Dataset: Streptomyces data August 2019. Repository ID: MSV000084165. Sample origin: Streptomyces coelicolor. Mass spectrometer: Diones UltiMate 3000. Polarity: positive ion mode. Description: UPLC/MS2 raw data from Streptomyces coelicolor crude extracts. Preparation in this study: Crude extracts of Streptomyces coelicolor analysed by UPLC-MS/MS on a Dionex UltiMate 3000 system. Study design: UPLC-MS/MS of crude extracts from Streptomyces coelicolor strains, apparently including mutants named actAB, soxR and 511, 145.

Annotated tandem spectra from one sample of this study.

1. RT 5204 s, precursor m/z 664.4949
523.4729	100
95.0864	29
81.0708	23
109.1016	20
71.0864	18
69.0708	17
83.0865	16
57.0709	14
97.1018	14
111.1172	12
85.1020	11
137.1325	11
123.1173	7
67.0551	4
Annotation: PE 30:0, C35H70NO8P, [M+H]+; phosphatidylethanolamine by its class-specific fragments. Sum composition; the individual chains are not resolved.
Peaks:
- m/z 57.0709 C4H9+
- m/z 69.0708 C5H9+
- m/z 71.0864 C5H11+
- m/z 81.0708 C6H9+
- m/z 83.0865 C6H11+
- m/z 85.1020 C6H13+
- m/z 95.0864 C7H11+
- m/z 97.1018 C7H13+
- m/z 109.1016 C8H13+
- m/z 111.1172 C8H15+
- m/z 123.1173 C9H15+
- m/z 137.1325 C10H17+

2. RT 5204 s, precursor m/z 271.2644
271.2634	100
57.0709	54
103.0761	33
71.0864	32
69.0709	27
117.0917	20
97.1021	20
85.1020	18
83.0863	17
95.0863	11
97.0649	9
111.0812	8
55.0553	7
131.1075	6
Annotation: Likely formula C17H34O2 ([M+H]+, ion C17H35O2+). (p = 0.97).
Peaks:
- m/z 55.0553 C4H7+
- m/z 57.0709 C4H9+
- m/z 69.0709 C5H9+
- m/z 71.0864 C5H11+
- m/z 83.0863 C6H11+ loss of C11H24O2
- m/z 85.1020 C6H13+ loss of C11H22O2
- m/z 95.0863 C7H11+ loss of C10H24O2
- m/z 97.0649 C6H9O+ loss of C11H26O
- m/z 97.1021 C7H13+ loss of C10H22O2
- m/z 103.0761 C5H11O2+ loss of C12H24
- m/z 111.0812 C7H11O+ loss of C10H24O
- m/z 117.0917 C6H13O2+ loss of C11H22
- m/z 131.1075 C7H15O2+ loss of C10H20
- m/z 271.2634 C17H35O2+ precursor
Candidates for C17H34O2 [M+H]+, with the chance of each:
- Methyl hexadecanoate, CCCCCCCCCCCCCCCC(=O)OC 38%
- not listed 62%

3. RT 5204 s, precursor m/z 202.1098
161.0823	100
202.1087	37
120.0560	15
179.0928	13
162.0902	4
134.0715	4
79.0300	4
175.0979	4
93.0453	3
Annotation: The ion is C10H12N5+. (p = 0.99).
Peaks:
- m/z 79.0300 C4H3N2+ loss of C6H9N3
- m/z 120.0560 C6H6N3+ loss of C4H6N2
- m/z 134.0715 C7H8N3+ loss of C3H4N2
- m/z 161.0823 C8H9N4+ loss of C2H3N
- m/z 202.1087 C10H12N5+ precursor

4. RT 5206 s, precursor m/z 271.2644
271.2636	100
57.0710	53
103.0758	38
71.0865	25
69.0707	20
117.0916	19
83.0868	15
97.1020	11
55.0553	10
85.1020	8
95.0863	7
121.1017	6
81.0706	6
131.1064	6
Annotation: Likely formula C17H34O2 ([M+H]+, ion C17H35O2+). Likely class: Fatty Acyls. (p = 0.96).
Peaks:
- m/z 55.0553 C4H7+
- m/z 57.0710 C4H9+
- m/z 69.0707 C5H9+
- m/z 71.0865 C5H11+
- m/z 81.0706 C6H9+ loss of C11H26O2
- m/z 83.0868 C6H11+ loss of C11H24O2
- m/z 85.1020 C6H13+ loss of C11H22O2
- m/z 95.0863 C7H11+ loss of C10H24O2
- m/z 97.1020 C7H13+ loss of C10H22O2
- m/z 103.0758 C5H11O2+ loss of C12H24
- m/z 117.0916 C6H13O2+ loss of C11H22
- m/z 121.1017 C9H13+ loss of C8H22O2
- m/z 271.2636 C17H35O2+ precursor
Candidates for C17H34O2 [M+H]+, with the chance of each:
- Methyl hexadecanoate, CCCCCCCCCCCCCCCC(=O)OC 37%
- not listed 63%

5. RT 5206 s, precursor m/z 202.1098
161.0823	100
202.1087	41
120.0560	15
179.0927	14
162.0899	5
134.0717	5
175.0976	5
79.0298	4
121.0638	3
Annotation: The ion is C10H12N5+. (p = 0.99).
Peaks:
- m/z 79.0298 C4H3N2+ loss of C6H9N3
- m/z 120.0560 C6H6N3+ loss of C4H6N2
- m/z 134.0717 C7H8N3+ loss of C3H4N2
- m/z 161.0823 C8H9N4+ loss of C2H3N
- m/z 202.1087 C10H12N5+ precursor

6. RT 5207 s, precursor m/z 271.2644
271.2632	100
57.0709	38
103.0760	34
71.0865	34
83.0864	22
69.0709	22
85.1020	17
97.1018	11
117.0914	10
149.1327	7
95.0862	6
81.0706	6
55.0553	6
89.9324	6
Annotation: Likely formula C17H34O2 ([M+H]+, ion C17H35O2+). (p = 0.95).
Peaks:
- m/z 55.0553 C4H7+
- m/z 57.0709 C4H9+
- m/z 69.0709 C5H9+
- m/z 71.0865 C5H11+
- m/z 81.0706 C6H9+ loss of C11H26O2
- m/z 83.0864 C6H11+ loss of C11H24O2
- m/z 85.1020 C6H13+ loss of C11H22O2
- m/z 95.0862 C7H11+ loss of C10H24O2
- m/z 97.1018 C7H13+ loss of C10H22O2
- m/z 103.0760 C5H11O2+ loss of C12H24
- m/z 117.0914 C6H13O2+ loss of C11H22
- m/z 149.1327 C11H17+ loss of C6H18O2
- m/z 271.2632 C17H35O2+ precursor
Candidates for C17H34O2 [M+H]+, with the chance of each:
- Methyl hexadecanoate, CCCCCCCCCCCCCCCC(=O)OC 37%
- not listed 63%

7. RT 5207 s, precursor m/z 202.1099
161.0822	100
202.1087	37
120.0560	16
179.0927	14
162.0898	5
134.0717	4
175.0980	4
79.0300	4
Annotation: The ion is C10H12N5+. (p = 0.99).
Peaks:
- m/z 79.0300 C4H3N2+ loss of C6H9N3
- m/z 120.0560 C6H6N3+ loss of C4H6N2
- m/z 134.0717 C7H8N3+ loss of C3H4N2
- m/z 161.0822 C8H9N4+ loss of C2H3N
- m/z 175.0980 C9H11N4+ loss of HCN
- m/z 202.1087 C10H12N5+ precursor

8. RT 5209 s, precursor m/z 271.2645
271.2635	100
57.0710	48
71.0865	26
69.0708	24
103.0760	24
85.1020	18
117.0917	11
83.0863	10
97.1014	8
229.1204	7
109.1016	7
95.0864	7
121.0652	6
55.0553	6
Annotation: Likely formula C17H34O2 ([M+H]+, ion C17H35O2+). (p = 0.97).
Peaks:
- m/z 55.0553 C4H7+
- m/z 57.0710 C4H9+
- m/z 69.0708 C5H9+
- m/z 71.0865 C5H11+
- m/z 83.0863 C6H11+ loss of C11H24O2
- m/z 85.1020 C6H13+ loss of C11H22O2
- m/z 95.0864 C7H11+ loss of C10H24O2
- m/z 97.1014 C7H13+ loss of C10H22O2
- m/z 103.0760 C5H11O2+ loss of C12H24
- m/z 109.1016 C8H13+ loss of C9H22O2
- m/z 117.0917 C6H13O2+ loss of C11H22
- m/z 271.2635 C17H35O2+ precursor

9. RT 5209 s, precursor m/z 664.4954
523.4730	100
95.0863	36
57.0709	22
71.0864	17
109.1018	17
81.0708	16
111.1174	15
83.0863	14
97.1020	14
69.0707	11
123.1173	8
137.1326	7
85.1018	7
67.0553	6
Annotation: phosphatidylethanolamine; PE 30:0; C35H70NO8P; [M+H]+. Only the total of carbons and double bonds is known.
Peaks:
- m/z 57.0709 C4H9+
- m/z 67.0553 C5H7+
- m/z 69.0707 C5H9+
- m/z 71.0864 C5H11+
- m/z 81.0708 C6H9+
- m/z 83.0863 C6H11+
- m/z 85.1018 C6H13+
- m/z 95.0863 C7H11+
- m/z 97.1020 C7H13+
- m/z 109.1018 C8H13+
- m/z 111.1174 C8H15+
- m/z 123.1173 C9H15+
- m/z 137.1326 C10H17+

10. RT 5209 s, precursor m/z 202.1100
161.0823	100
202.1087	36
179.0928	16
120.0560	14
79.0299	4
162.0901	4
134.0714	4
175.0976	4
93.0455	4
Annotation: The ion is C10H12N5+. (p = 0.99).
Peaks:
- m/z 79.0299 C4H3N2+ loss of C6H9N3
- m/z 120.0560 C6H6N3+ loss of C4H6N2
- m/z 134.0714 C7H8N3+ loss of C3H4N2
- m/z 161.0823 C8H9N4+ loss of C2H3N
- m/z 202.1087 C10H12N5+ precursor

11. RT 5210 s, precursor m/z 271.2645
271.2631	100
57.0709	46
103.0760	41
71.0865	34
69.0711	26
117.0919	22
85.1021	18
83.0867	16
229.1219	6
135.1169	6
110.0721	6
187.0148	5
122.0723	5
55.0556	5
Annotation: Likely formula C17H34O2 ([M+H]+, ion C17H35O2+). (p = 0.94).
Peaks:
- m/z 57.0709 C4H9+
- m/z 69.0711 C5H9+
- m/z 71.0865 C5H11+
- m/z 83.0867 C6H11+ loss of C11H24O2
- m/z 85.1021 C6H13+ loss of C11H22O2
- m/z 103.0760 C5H11O2+ loss of C12H24
- m/z 117.0919 C6H13O2+ loss of C11H22
- m/z 135.1169 C10H15+ loss of C7H20O2
- m/z 271.2631 C17H35O2+ precursor
Candidates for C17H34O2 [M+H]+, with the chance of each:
- Methyl hexadecanoate, CCCCCCCCCCCCCCCC(=O)OC 36%
- not listed 64%

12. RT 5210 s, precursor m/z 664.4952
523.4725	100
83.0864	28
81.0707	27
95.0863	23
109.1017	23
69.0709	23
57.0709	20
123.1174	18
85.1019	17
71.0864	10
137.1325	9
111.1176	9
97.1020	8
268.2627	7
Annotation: Lipid: PE 30:0 (C35H70NO8P, [M+H]+).
Peaks:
- m/z 57.0709 C4H9+
- m/z 69.0709 C5H9+
- m/z 71.0864 C5H11+
- m/z 81.0707 C6H9+
- m/z 83.0864 C6H11+
- m/z 85.1019 C6H13+
- m/z 95.0863 C7H11+
- m/z 97.1020 C7H13+
- m/z 109.1017 C8H13+
- m/z 111.1176 C8H15+
- m/z 123.1174 C9H15+
- m/z 137.1325 C10H17+

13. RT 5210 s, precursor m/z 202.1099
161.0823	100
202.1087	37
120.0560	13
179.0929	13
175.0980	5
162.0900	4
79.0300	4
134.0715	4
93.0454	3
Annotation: The ion is C10H12N5+. (p = 0.99).
Peaks:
- m/z 79.0300 C4H3N2+ loss of C6H9N3
- m/z 120.0560 C6H6N3+ loss of C4H6N2
- m/z 134.0715 C7H8N3+ loss of C3H4N2
- m/z 161.0823 C8H9N4+ loss of C2H3N
- m/z 175.0980 C9H11N4+ loss of HCN
- m/z 202.1087 C10H12N5+ precursor

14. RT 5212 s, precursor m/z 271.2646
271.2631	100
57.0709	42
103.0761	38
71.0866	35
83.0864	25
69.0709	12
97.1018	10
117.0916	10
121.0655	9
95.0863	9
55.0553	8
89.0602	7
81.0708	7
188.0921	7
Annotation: Likely formula C17H34O2 ([M+H]+, ion C17H35O2+). (p = 0.96).
Peaks:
- m/z 55.0553 C4H7+
- m/z 57.0709 C4H9+
- m/z 69.0709 C5H9+
- m/z 71.0866 C5H11+
- m/z 81.0708 C6H9+ loss of C11H26O2
- m/z 83.0864 C6H11+ loss of C11H24O2
- m/z 95.0863 C7H11+ loss of C10H24O2
- m/z 97.1018 C7H13+ loss of C10H22O2
- m/z 103.0761 C5H11O2+ loss of C12H24
- m/z 117.0916 C6H13O2+ loss of C11H22
- m/z 271.2631 C17H35O2+ precursor

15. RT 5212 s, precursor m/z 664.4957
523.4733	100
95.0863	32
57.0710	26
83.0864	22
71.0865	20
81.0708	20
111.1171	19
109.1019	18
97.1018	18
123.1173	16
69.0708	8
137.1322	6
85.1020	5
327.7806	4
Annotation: PE 30:0, C35H70NO8P, [M+H]+; phosphatidylethanolamine by its class-specific fragments. Only the total of carbons and double bonds is known.
Peaks:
- m/z 57.0710 C4H9+
- m/z 69.0708 C5H9+
- m/z 71.0865 C5H11+
- m/z 81.0708 C6H9+
- m/z 83.0864 C6H11+
- m/z 85.1020 C6H13+
- m/z 95.0863 C7H11+
- m/z 97.1018 C7H13+
- m/z 109.1019 C8H13+
- m/z 111.1171 C8H15+
- m/z 123.1173 C9H15+

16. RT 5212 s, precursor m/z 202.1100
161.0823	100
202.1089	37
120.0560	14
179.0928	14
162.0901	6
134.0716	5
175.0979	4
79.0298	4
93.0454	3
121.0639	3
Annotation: The ion is C10H12N5+. (p = 0.99).
Peaks:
- m/z 120.0560 C6H6N3+ loss of C4H6N2
- m/z 134.0716 C7H8N3+ loss of C3H4N2
- m/z 161.0823 C8H9N4+ loss of C2H3N
- m/z 175.0979 C9H11N4+ loss of HCN
- m/z 202.1089 C10H12N5+ precursor

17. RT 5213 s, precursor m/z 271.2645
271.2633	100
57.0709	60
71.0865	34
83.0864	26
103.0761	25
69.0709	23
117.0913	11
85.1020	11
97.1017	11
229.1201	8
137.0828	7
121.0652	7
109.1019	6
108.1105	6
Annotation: Likely formula C17H34O2 ([M+H]+, ion C17H35O2+). (p = 0.96).
Peaks:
- m/z 57.0709 C4H9+
- m/z 69.0709 C5H9+
- m/z 71.0865 C5H11+
- m/z 83.0864 C6H11+ loss of C11H24O2
- m/z 85.1020 C6H13+ loss of C11H22O2
- m/z 97.1017 C7H13+ loss of C10H22O2
- m/z 103.0761 C5H11O2+ loss of C12H24
- m/z 109.1019 C8H13+ loss of C9H22O2
- m/z 117.0913 C6H13O2+ loss of C11H22
- m/z 271.2633 C17H35O2+ precursor

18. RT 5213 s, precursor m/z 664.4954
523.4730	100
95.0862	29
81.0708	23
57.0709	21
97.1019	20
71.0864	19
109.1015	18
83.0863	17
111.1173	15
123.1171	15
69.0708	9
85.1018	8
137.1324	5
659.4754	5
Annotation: Level 3: PE 30:0 | C35H70NO8P | [M+H]+.
Peaks:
- m/z 57.0709 C4H9+
- m/z 69.0708 C5H9+
- m/z 71.0864 C5H11+
- m/z 81.0708 C6H9+
- m/z 83.0863 C6H11+
- m/z 85.1018 C6H13+
- m/z 95.0862 C7H11+
- m/z 97.1019 C7H13+
- m/z 109.1015 C8H13+
- m/z 111.1173 C8H15+
- m/z 123.1171 C9H15+
- m/z 137.1324 C10H17+

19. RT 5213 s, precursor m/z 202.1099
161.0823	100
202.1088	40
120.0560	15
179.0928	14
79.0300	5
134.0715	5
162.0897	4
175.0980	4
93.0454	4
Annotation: The ion is C10H12N5+. (p = 0.99).
Peaks:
- m/z 79.0300 C4H3N2+ loss of C6H9N3
- m/z 120.0560 C6H6N3+ loss of C4H6N2
- m/z 134.0715 C7H8N3+ loss of C3H4N2
- m/z 161.0823 C8H9N4+ loss of C2H3N
- m/z 175.0980 C9H11N4+ loss of HCN
- m/z 202.1088 C10H12N5+ precursor

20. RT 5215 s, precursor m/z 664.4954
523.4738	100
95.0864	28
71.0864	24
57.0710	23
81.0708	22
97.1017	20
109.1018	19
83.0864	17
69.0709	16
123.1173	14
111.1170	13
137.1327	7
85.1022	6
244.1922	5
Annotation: Level 3: PE 30:0 | C35H70NO8P | [M+H]+.
Peaks:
- m/z 57.0710 C4H9+
- m/z 69.0709 C5H9+
- m/z 71.0864 C5H11+
- m/z 81.0708 C6H9+
- m/z 83.0864 C6H11+
- m/z 85.1022 C6H13+
- m/z 95.0864 C7H11+
- m/z 97.1017 C7H13+
- m/z 109.1018 C8H13+
- m/z 111.1170 C8H15+
- m/z 123.1173 C9H15+
- m/z 137.1327 C10H17+
- m/z 244.1922 C13H26NO3+
- m/z 523.4738 C33H63O4+ loss of C2H8NO4P

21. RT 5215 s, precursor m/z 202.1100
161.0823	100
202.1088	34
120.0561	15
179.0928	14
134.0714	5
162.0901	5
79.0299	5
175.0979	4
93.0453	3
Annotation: The ion is C10H12N5+. (p = 0.99).
Peaks:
- m/z 79.0299 C4H3N2+ loss of C6H9N3
- m/z 120.0561 C6H6N3+ loss of C4H6N2
- m/z 134.0714 C7H8N3+ loss of C3H4N2
- m/z 161.0823 C8H9N4+ loss of C2H3N
- m/z 202.1088 C10H12N5+ precursor

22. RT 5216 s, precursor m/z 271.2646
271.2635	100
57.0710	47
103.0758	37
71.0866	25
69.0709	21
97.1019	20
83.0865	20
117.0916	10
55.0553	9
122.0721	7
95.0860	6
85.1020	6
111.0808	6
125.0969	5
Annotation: Likely formula C17H34O2 ([M+H]+, ion C17H35O2+). (p = 0.95).
Peaks:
- m/z 55.0553 C4H7+
- m/z 57.0710 C4H9+
- m/z 69.0709 C5H9+
- m/z 71.0866 C5H11+
- m/z 83.0865 C6H11+ loss of C11H24O2
- m/z 85.1020 C6H13+ loss of C11H22O2
- m/z 95.0860 C7H11+ loss of C10H24O2
- m/z 97.1019 C7H13+ loss of C10H22O2
- m/z 103.0758 C5H11O2+ loss of C12H24
- m/z 111.0808 C7H11O+ loss of C10H24O
- m/z 117.0916 C6H13O2+ loss of C11H22
- m/z 125.0969 C8H13O+ loss of C9H22O
- m/z 271.2635 C17H35O2+ precursor
Candidates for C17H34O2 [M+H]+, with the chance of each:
- Methyl hexadecanoate, CCCCCCCCCCCCCCCC(=O)OC 37%
- not listed 63%

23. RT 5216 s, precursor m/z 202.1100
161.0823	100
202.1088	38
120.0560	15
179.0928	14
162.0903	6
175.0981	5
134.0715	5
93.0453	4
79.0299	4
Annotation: The ion is C10H12N5+. (p = 0.99).
Peaks:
- m/z 120.0560 C6H6N3+ loss of C4H6N2
- m/z 134.0715 C7H8N3+ loss of C3H4N2
- m/z 161.0823 C8H9N4+ loss of C2H3N
- m/z 175.0981 C9H11N4+ loss of HCN
- m/z 202.1088 C10H12N5+ precursor

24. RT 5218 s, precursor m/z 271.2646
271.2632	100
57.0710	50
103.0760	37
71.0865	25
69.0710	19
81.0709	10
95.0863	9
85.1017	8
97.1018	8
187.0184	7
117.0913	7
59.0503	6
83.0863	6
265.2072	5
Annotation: Likely formula C17H34O2 ([M+H]+, ion C17H35O2+). Likely class: Fatty Acyls. (p = 0.94).
Peaks:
- m/z 57.0710 C4H9+
- m/z 59.0503 C3H7O+
- m/z 69.0710 C5H9+
- m/z 71.0865 C5H11+
- m/z 81.0709 C6H9+ loss of C11H26O2
- m/z 83.0863 C6H11+ loss of C11H24O2
- m/z 85.1017 C6H13+ loss of C11H22O2
- m/z 95.0863 C7H11+ loss of C10H24O2
- m/z 97.1018 C7H13+ loss of C10H22O2
- m/z 103.0760 C5H11O2+ loss of C12H24
- m/z 117.0913 C6H13O2+ loss of C11H22
- m/z 271.2632 C17H35O2+ precursor
Candidates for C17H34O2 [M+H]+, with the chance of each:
- Methyl hexadecanoate, CCCCCCCCCCCCCCCC(=O)OC 36%
- not listed 64%

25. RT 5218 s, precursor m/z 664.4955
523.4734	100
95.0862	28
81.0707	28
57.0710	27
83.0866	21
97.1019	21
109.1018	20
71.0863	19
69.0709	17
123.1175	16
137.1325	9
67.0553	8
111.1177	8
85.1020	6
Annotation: [M+H]+ of PE 30:0, C35H70NO8P (rule-based lipid annotation).
Peaks:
- m/z 57.0710 C4H9+
- m/z 67.0553 C5H7+
- m/z 69.0709 C5H9+
- m/z 71.0863 C5H11+
- m/z 81.0707 C6H9+
- m/z 83.0866 C6H11+
- m/z 85.1020 C6H13+
- m/z 95.0862 C7H11+
- m/z 97.1019 C7H13+
- m/z 109.1018 C8H13+
- m/z 111.1177 C8H15+
- m/z 123.1175 C9H15+
- m/z 137.1325 C10H17+
- m/z 523.4734 C33H63O4+ loss of C2H8NO4P

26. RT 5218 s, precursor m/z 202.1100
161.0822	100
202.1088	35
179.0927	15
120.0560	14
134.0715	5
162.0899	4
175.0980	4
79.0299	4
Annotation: The ion is C10H12N5+. (p = 0.99).
Peaks:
- m/z 120.0560 C6H6N3+ loss of C4H6N2
- m/z 134.0715 C7H8N3+ loss of C3H4N2
- m/z 161.0822 C8H9N4+ loss of C2H3N
- m/z 175.0980 C9H11N4+ loss of HCN
- m/z 202.1088 C10H12N5+ precursor

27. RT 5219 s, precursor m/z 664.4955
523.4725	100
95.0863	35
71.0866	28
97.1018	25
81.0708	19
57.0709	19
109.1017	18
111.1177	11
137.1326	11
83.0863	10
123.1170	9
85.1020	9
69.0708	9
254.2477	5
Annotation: Fragments are those of a phosphatidylethanolamine. Mass fits PE 30:0, C35H70NO8P, as [M+H]+. Only the total of carbons and double bonds is known.
Peaks:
- m/z 57.0709 C4H9+
- m/z 69.0708 C5H9+
- m/z 71.0866 C5H11+
- m/z 81.0708 C6H9+
- m/z 83.0863 C6H11+
- m/z 85.1020 C6H13+
- m/z 95.0863 C7H11+
- m/z 97.1018 C7H13+
- m/z 109.1017 C8H13+
- m/z 111.1177 C8H15+
- m/z 123.1170 C9H15+
- m/z 137.1326 C10H17+

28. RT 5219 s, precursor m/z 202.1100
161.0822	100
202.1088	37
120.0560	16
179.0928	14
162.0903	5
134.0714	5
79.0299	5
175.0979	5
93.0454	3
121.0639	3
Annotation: The ion is C10H12N5+. (p = 0.99).
Peaks:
- m/z 79.0299 C4H3N2+ loss of C6H9N3
- m/z 120.0560 C6H6N3+ loss of C4H6N2
- m/z 134.0714 C7H8N3+ loss of C3H4N2
- m/z 161.0822 C8H9N4+ loss of C2H3N
- m/z 175.0979 C9H11N4+ loss of HCN
- m/z 202.1088 C10H12N5+ precursor

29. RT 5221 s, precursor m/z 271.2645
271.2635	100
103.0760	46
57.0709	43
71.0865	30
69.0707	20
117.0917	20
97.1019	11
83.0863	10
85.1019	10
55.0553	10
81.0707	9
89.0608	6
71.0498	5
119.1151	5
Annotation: Likely formula C17H34O2 ([M+H]+, ion C17H35O2+). (p = 0.97).
Peaks:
- m/z 55.0553 C4H7+
- m/z 57.0709 C4H9+
- m/z 69.0707 C5H9+
- m/z 71.0498 C4H7O+
- m/z 71.0865 C5H11+
- m/z 81.0707 C6H9+ loss of C11H26O2
- m/z 83.0863 C6H11+ loss of C11H24O2
- m/z 85.1019 C6H13+ loss of C11H22O2
- m/z 97.1019 C7H13+ loss of C10H22O2
- m/z 103.0760 C5H11O2+ loss of C12H24
- m/z 117.0917 C6H13O2+ loss of C11H22
- m/z 271.2635 C17H35O2+ precursor

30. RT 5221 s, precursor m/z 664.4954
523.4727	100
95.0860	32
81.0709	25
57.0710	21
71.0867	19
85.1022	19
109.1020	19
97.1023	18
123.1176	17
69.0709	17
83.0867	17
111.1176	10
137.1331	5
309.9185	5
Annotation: PE 30:0, C35H70NO8P, [M+H]+; phosphatidylethanolamine by its class-specific fragments.
Peaks:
- m/z 57.0710 C4H9+
- m/z 69.0709 C5H9+
- m/z 71.0867 C5H11+
- m/z 81.0709 C6H9+
- m/z 83.0867 C6H11+
- m/z 85.1022 C6H13+
- m/z 95.0860 C7H11+
- m/z 97.1023 C7H13+
- m/z 109.1020 C8H13+
- m/z 111.1176 C8H15+
- m/z 123.1176 C9H15+
- m/z 137.1331 C10H17+

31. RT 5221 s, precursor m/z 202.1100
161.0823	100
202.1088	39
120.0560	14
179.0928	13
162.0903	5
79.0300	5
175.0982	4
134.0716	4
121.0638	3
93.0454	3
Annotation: The ion is C10H12N5+. (p = 0.99).
Peaks:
- m/z 79.0300 C4H3N2+ loss of C6H9N3
- m/z 120.0560 C6H6N3+ loss of C4H6N2
- m/z 134.0716 C7H8N3+ loss of C3H4N2
- m/z 161.0823 C8H9N4+ loss of C2H3N
- m/z 175.0982 C9H11N4+ loss of HCN
- m/z 202.1088 C10H12N5+ precursor

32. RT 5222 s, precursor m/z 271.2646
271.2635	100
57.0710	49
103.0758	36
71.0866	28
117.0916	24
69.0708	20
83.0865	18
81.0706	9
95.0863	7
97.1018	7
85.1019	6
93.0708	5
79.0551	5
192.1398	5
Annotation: Likely formula C17H34O2 ([M+H]+, ion C17H35O2+). (p = 0.95).
Peaks:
- m/z 57.0710 C4H9+
- m/z 69.0708 C5H9+
- m/z 71.0866 C5H11+
- m/z 79.0551 C6H7+ loss of C11H28O2
- m/z 81.0706 C6H9+ loss of C11H26O2
- m/z 83.0865 C6H11+ loss of C11H24O2
- m/z 85.1019 C6H13+ loss of C11H22O2
- m/z 93.0708 C7H9+ loss of C10H26O2
- m/z 95.0863 C7H11+ loss of C10H24O2
- m/z 97.1018 C7H13+ loss of C10H22O2
- m/z 103.0758 C5H11O2+ loss of C12H24
- m/z 117.0916 C6H13O2+ loss of C11H22
- m/z 271.2635 C17H35O2+ precursor
Candidates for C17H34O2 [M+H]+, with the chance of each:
- Methyl hexadecanoate, CCCCCCCCCCCCCCCC(=O)OC 37%
- not listed 63%

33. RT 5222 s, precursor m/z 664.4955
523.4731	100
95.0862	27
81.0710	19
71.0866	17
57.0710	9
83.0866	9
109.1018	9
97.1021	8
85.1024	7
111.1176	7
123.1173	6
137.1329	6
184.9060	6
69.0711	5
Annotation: Fragments are those of a phosphatidylethanolamine. Mass fits PE 30:0, C35H70NO8P, as [M+H]+.
Peaks:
- m/z 57.0710 C4H9+
- m/z 69.0711 C5H9+
- m/z 71.0866 C5H11+
- m/z 81.0710 C6H9+
- m/z 83.0866 C6H11+
- m/z 85.1024 C6H13+
- m/z 95.0862 C7H11+
- m/z 97.1021 C7H13+
- m/z 109.1018 C8H13+
- m/z 111.1176 C8H15+
- m/z 123.1173 C9H15+
- m/z 137.1329 C10H17+
